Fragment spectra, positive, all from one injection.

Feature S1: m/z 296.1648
90.977	6
191.086	8 <C15H11+ loss of C4H11NO2>
205.101	14 <C16H13+ loss of C3H9NO2>
207.118	5 <C16H15+ loss of C3H7NO2>
217.102	16 <C17H13+ loss of C2H9NO2>
219.117	8 <C17H15+ loss of C2H7NO2>
229.101	6
235.112	16 <C17H15O+ loss of C2H7NO>
247.113	6 <C18H15O+ loss of CH7NO>
296.165	100 <C19H22NO2+ (precursor)>
Assignment: Ion C19H22NO2+, likely [M+H]+ of C19H21NO2; structure open. It comes off at 271 s.

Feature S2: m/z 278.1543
91.055	25 <C7H7+ loss of C12H13NO>
178.078	16 <C14H10+•>
191.086	13 <C15H11+ loss of C4H9NO>
203.086	19 <C16H11+ loss of C3H9NO>
219.081	21 <C16H11O+ loss of C3H9N>
219.117	36 <C17H15+ loss of C2H5NO>
229.101	100 <C18H13+ loss of CH7NO>
247.112	79 <C18H15O+ loss of CH5N>
260.144	22 <C19H18N+ loss of H2O>
278.154	83 <C19H20NO+ (precursor)>
Assignment: Ion C19H20NO+, likely [M+H]+ of C19H19NO; structure open. It comes off at 309 s.
Ranked candidates for C19H19NO [M+H]+: CNCCC=C1c2ccccc2C2OC2c2ccccc21 (in silico), p=0.10 | CNCCC=C1c2ccccc2CC(=O)c2ccccc21 (in silico), p=0.04 | other, p=0.86

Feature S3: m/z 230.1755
97.065	9 <C6H9O+ loss of C6H15NO2>
111.081	19 <C7H11O+ loss of C5H13NO2>
119.086	40 <C9H11+ loss of C3H13NO3>
133.101	16 <C10H13+ loss of C2H11NO3>
135.117	26 <C10H15+ loss of C2H9NO3>
149.133	14 <C11H17+ loss of CH7NO3>
159.117	20 <C12H15+ loss of H9NO3>
177.128	65 <C12H17O+ loss of 2 H2O + NH3>
195.138	100 <C12H19O2+ loss of H2O + NH3>
213.149	42 <C12H21O3+ loss of NH3>
Assignment: Ion C12H24NO3+, likely [M+NH4]+ of C12H20O3; structure open. It comes off at 351 s.

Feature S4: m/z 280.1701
115.055	4 <C9H7+ loss of C10H15NO>
153.070	5 <C12H9+ loss of C7H13NO>
191.086	23 <C15H11+ loss of C4H11NO>
205.101	9 <C16H13+ loss of C3H9NO>
215.086	10
216.094	42 <C17H12+•>
229.101	6
231.117	66 <C18H15+ loss of CH7NO>
262.159	100 <C19H20N+ loss of H2O>
280.170	9 <C19H22NO+ (precursor)>
Assignment: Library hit: E-10-Hydroxynortriptyline; C19H21NO; [M+H]+; C1(O)Cc2ccccc2C(=CCCNC)c2ccccc21. Stereochemistry is not determined. It comes off at 271 s.

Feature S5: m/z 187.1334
81.071	46 <C6H9+ loss of C4H10O3>
83.086	20 <C6H11+ loss of C4H8O3>
93.071	15 <C7H9+ loss of C3H10O3>
97.102	5 <C7H13+ loss of C3H6O3>
109.102	8 <C8H13+ loss of C2H6O3>
111.081	6
123.117	100 <C9H15+ loss of CH2O2 + H2O>
133.101	35 <C10H13+ loss of 3 H2O>
151.112	8 <C10H15O+ loss of 2 H2O>
187.133	21 <C10H19O3+ (precursor)>
Assignment: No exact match. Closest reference: 3-hydroxy-8-undecenoic acid, CCC=CCCCCC(O)CC(=O)O ([M+H]+ 201.1485), shifted by -14.0157 (-CH2). (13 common, 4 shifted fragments) Likely C10H18O3, observed as [M+H]+. The link is tentative. It comes off at 317 s.

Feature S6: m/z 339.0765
120.045	4 <C7H6NO+>
136.039	4 <C7H6NO2+>
148.051	5 <C7H6N3O+ loss of C6H9NO4S>
154.061	14 <C6H8N3O2+ loss of C7H7NO3S>
155.069	20 <C6H9N3O2+•>
156.077	29 <C6H10N3O2+ loss of C7H5NO3S>
184.007	12 <C7H6NO3S+ loss of C6H9N3O2>
273.098	13 <C13H13N4O3+ loss of H2O2S>
307.152	7
339.076	100 <C13H15N4O5S+ (precursor)>
Assignment: Ion C13H15N4O5S+, likely [M+H]+ of C13H14N4O5S; structure open. It comes off at 302 s.
Ranked candidates for C13H14N4O5S [M+H]+: COc1cc(NS(=O)(=O)c2ccc(NC=O)cc2)nc(OC)n1, p=0.49 | COc1cc(OC)nc(NS(=O)(=O)c2ccc(NC=O)cc2)n1 (in silico), p=0.06 | other, p=0.45

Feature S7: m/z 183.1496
83.050	7 <C5H7O+ loss of C5H12N2>
85.065	9 <C5H9O+ loss of C5H10N2>
100.076	72 <C5H10NO+ loss of C5H9N>
113.964	24
131.974	6
141.959	5
156.139	100 <C9H18NO+ loss of HCN>
159.969	5
183.149	15 <C10H19N2O+ (precursor)>
Assignment: Ion C10H19N2O+, likely [M+H]+ of C10H18N2O; structure open. It comes off at 272 s.

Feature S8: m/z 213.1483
93.071	27 <C7H9+ loss of C5H12O3>
97.065	29 <C6H9O+ loss of C6H12O2>
111.081	37 <C7H11O+ loss of C5H10O2>
119.086	100 <C9H11+ loss of C3H10O3>
133.102	33 <C10H13+ loss of C2H8O3>
135.117	57 <C10H15+ loss of C2H6O3>
149.133	27 <C11H17+ loss of CH2O2 + H2O>
159.117	41 <C12H15+ loss of 3 H2O>
177.128	89 <C12H17O+ loss of 2 H2O>
195.139	84 <C12H19O2+ loss of H2O>
Assignment: Ion formula C12H21O3+; adduct and structure open. It comes off at 350 s.

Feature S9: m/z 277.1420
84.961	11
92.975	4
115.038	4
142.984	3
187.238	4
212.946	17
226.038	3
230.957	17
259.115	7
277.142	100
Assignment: Unassigned. It comes off at 361 s.

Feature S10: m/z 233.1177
107.050	10 <C7H7O+ loss of C7H10O2>
135.081	10 <C9H11O+ loss of C5H6O2>
145.065	4 <C10H9O+ loss of C4H8O2>
149.060	5 <C9H9O2+ loss of C5H8O>
159.081	7 <C11H11O+ loss of C3H6O2>
177.091	4 <C11H13O2+ loss of C3H4O>
205.086	14 <C12H13O3+ loss of C2H4>
205.123	4 <C13H17O2+ loss of CO>
215.089	8
233.118	100 <C14H17O3+ (precursor)>
Assignment: Ion formula C14H17O3+; adduct and structure open. It comes off at 343 s.

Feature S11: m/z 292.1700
84.081	40 <C5H10N+>
91.055	17 <C7H7+>
178.078	8 <C14H10+•>
191.086	7 <C15H11+ loss of C5H11NO>
203.086	8 <C16H11+ loss of C4H11NO>
219.117	19 <C17H15+ loss of C3H7NO>
229.101	49 <C18H13+ loss of C2H9NO>
247.112	16 <C18H15O+ loss of C2H7N>
274.159	11 <C20H20N+ loss of H2O>
292.170	100 <C20H22NO+ (precursor)>
Assignment: Ion C20H22NO+, likely [M+H]+ of C20H21NO; structure open. Class: Dibenzocycloheptenes. It comes off at 313 s.
Ranked candidates for C20H21NO [M+H]+: CN(C)CCC=C1c2ccccc2C2OC2c2ccccc21, p=0.24 | CN(C)CCC=C1c2ccccc2CC(=O)c2ccccc21 (in silico), p=0.14 | other, p=0.62

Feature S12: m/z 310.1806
191.086	20 <C15H11+ loss of C5H13NO2>
193.102	13 <C15H13+ loss of C5H11NO2>
203.086	10
205.102	26 <C16H13+ loss of C4H11NO2>
217.102	15 <C17H13+ loss of C3H11NO2>
219.117	15 <C17H15+ loss of C3H9NO2>
229.101	14 <C18H13+ loss of C2H11NO2>
247.113	9 <C18H15O+ loss of C2H9NO>
292.170	9 <C20H22NO+ loss of H2O>
310.180	100 <C20H24NO2+ (precursor)>
Assignment: Ion formula C20H24NO2+; adduct and structure open. It comes off at 271 s.

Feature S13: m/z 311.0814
92.050	9 <C6H6N+ (piece *c1ccc(N)cc1)>
108.045	32 <C6H6NO+>
155.069	4
156.012	57 <C6H6NO2S+ (piece *S(=O)(=O)c1ccc(N)cc1)>
156.077	67 <C6H10N3O2+ (piece *Nc1cc(OC)nc(OC)n1)>
218.023	11 <C6H8N3O4S+ (piece *S(=O)(=O)Nc1cc(OC)nc(OC)n1)>
220.120	9
245.104	19 <C12H13N4O2+ loss of H2O2S>
248.115	6
311.081	100 <C12H15N4O4S+ (precursor)>
Assignment: [M+H]+ of Sulfadimethoxine (C12H14N4O4S); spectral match. COc1cc(NS(=O)(=O)c2ccc(N)cc2)nc(OC)n1. (Benzenoids / Benzene and substituted derivatives). It comes off at 306 s.

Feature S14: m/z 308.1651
84.082	21 <C5H10N+>
98.061	10 <C5H8NO+>
112.076	15 <C6H10NO+ loss of C14H12O>
205.102	7 <C16H13+ loss of C4H9NO2>
217.102	7 <C17H13+ loss of C3H9NO2>
229.102	21 <C18H13+ loss of C2H9NO2>
231.117	7 <C18H15+ loss of C2H7NO2>
245.097	8 <C18H13O+ loss of C2H9NO>
290.154	100 <C20H20NO+ loss of H2O>
308.164	44 <C20H22NO2+ (precursor)>
Assignment: Ion C20H22NO2+, likely [M+H]+ of C20H21NO2; structure open. It comes off at 300 s.

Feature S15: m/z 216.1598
97.065	18 <C6H9O+ loss of C5H13NO2>
119.086	37 <C9H11+ loss of C2H11NO3>
121.102	83 <C9H13+ loss of C2H9NO3>
123.081	16 <C8H11O+ loss of C3H11NO2>
139.112	15 <C9H15O+ loss of C2H7NO2>
145.101	26 <C11H13+ loss of H9NO3>
163.112	54 <C11H15O+ loss of 2 H2O + NH3>
181.123	100 <C11H17O2+ loss of H2O + NH3>
199.045	34
199.133	41 <C11H19O3+ loss of NH3>
Assignment: Ion C11H22NO3+, likely [M+NH4]+ of C11H18O3; structure open. It comes off at 296 s.
Ranked candidates for C11H18O3 [M+NH4]+: 5-(6-oxoheptyl)oxolan-2-one, CC(=O)CCCCCC1CCC(=O)O1, p=0.30 | undecane-2,5,10-trione, CC(=O)CCCCC(=O)CCC(C)=O, p=0.12 | CC(=O)CCCCC1OC(=O)CC1C (in silico), p=0.04 | other, p=0.54

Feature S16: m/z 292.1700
193.102	4 <C15H13+ loss of C5H9NO>
203.087	2 <C16H11+ loss of C4H11NO>
204.958	3
205.101	4 <C16H13+ loss of C4H9NO>
219.117	11 <C17H15+ loss of C3H7NO>
229.101	3 <C18H13+ loss of C2H9NO>
251.125	8
251.162	11
274.160	4 <C20H20N+ loss of H2O>
292.170	100 <C20H22NO+ (precursor)>
Assignment: Ion formula C20H22NO+; adduct and structure open. It comes off at 349 s.
Ranked candidates for C20H21NO [M+H]+: Cotriptyline, CN(C)CC(=O)C=C1c2ccccc2CCc2ccccc21, p=0.21 | other, p=0.79

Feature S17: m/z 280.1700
90.977	7
153.070	6 <C12H9+ loss of C7H13NO>
191.086	24 <C15H11+ loss of C4H11NO>
193.101	6 <C15H13+ loss of C4H9NO>
205.101	9 <C16H13+ loss of C3H9NO>
215.086	12
216.094	47 <C17H12+•>
231.117	68 <C18H15+ loss of CH7NO>
262.159	100 <C19H20N+ loss of H2O>
280.169	12 <C19H22NO+ (precursor)>
Assignment: E-10-Hydroxynortriptyline, CNCCC=C1c2ccccc2CC(O)c2ccccc21 or a close isomer (C19H21NO, [M+H]+). Class: Dibenzocycloheptenes. It comes off at 301 s.
Ranked candidates for C19H21NO [M+H]+: E-10-Hydroxynortriptyline, CNCCC=C1c2ccccc2CC(O)c2ccccc21, p=0.38 | other, p=0.62

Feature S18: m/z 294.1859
84.081	32 <C5H10N+>
216.094	7
231.117	10 <C18H15+ loss of C2H9NO>
276.175	100 <C20H22N+ loss of H2O>
294.185	6 <C20H24NO+ (precursor)>
Assignment: Ion C20H24NO+, likely [M+H]+ of C20H23NO; structure open. Class: Dibenzocycloheptenes. It comes off at 342 s.
Ranked candidates for C20H23NO [M+H]+: E-10-Hydroxyamitriptyline, CN(C)CCC=C1c2ccccc2CC(O)c2ccccc21, p=0.30 | CN(C)CCCC1(O)c2ccccc2C=Cc2ccccc21, p=0.23 | CN(C)CC(O)C=C1c2ccccc2CCc2ccccc21, p=0.17 | CN(C)CCCC1(O)C=c2ccccc2=Cc2ccccc21, p=0.12 | other, p=0.18

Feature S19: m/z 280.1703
215.086	6
216.094	23 <C17H12+•>
219.117	100 <C17H15+ loss of C2H7NO>
229.101	5
231.117	47 <C18H15+ loss of CH7NO>
262.159	52 <C19H20N+ loss of H2O>
Assignment: Ion C19H22NO+, likely [M+H]+ of C19H21NO; structure open. Class: Dibenzocycloheptenes. It comes off at 337 s.
Ranked candidates for C19H21NO [M+H]+: E-10-Hydroxynortriptyline, CNCCC=C1c2ccccc2CC(O)c2ccccc21, p=0.39 | CNCC(CO)=C1c2ccccc2CCc2ccccc21, p=0.03 | other, p=0.58

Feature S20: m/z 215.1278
91.055	22 <C7H7+ loss of C4H12O4>
105.070	10 <C8H9+ loss of C3H10O4>
107.086	11 <C8H11+ loss of C3H8O4>
109.102	21 <C8H13+ loss of C3H6O4>
133.101	95 <C10H13+ loss of CH6O4>
151.112	54 <C10H15O+ loss of CH2O2 + H2O>
161.096	20
179.106	7
197.117	6
215.128	100 <C11H19O4+ (precursor)>
Assignment: [M+H]+ of C11H18O4. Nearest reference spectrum 2-Undecenedioic acid, O=C(O)C=CCCCCCCCC(=O)O; the fit is partial, so an isomer is as likely. In shorthand, FA 11:2;O2. Class: Lipids and lipid-like molecules > Fatty Acyls. It comes off at 302 s.

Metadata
Sample origin: Mus musculus
MS platform: Q Exactive
Study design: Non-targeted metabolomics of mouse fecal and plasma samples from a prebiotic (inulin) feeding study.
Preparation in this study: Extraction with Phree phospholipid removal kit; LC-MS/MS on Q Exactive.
Material: plasma
Treatment: inulin prebiotic
Extract: Phree phospholipid removal kit
Data set: Plasma and Fecal Samples
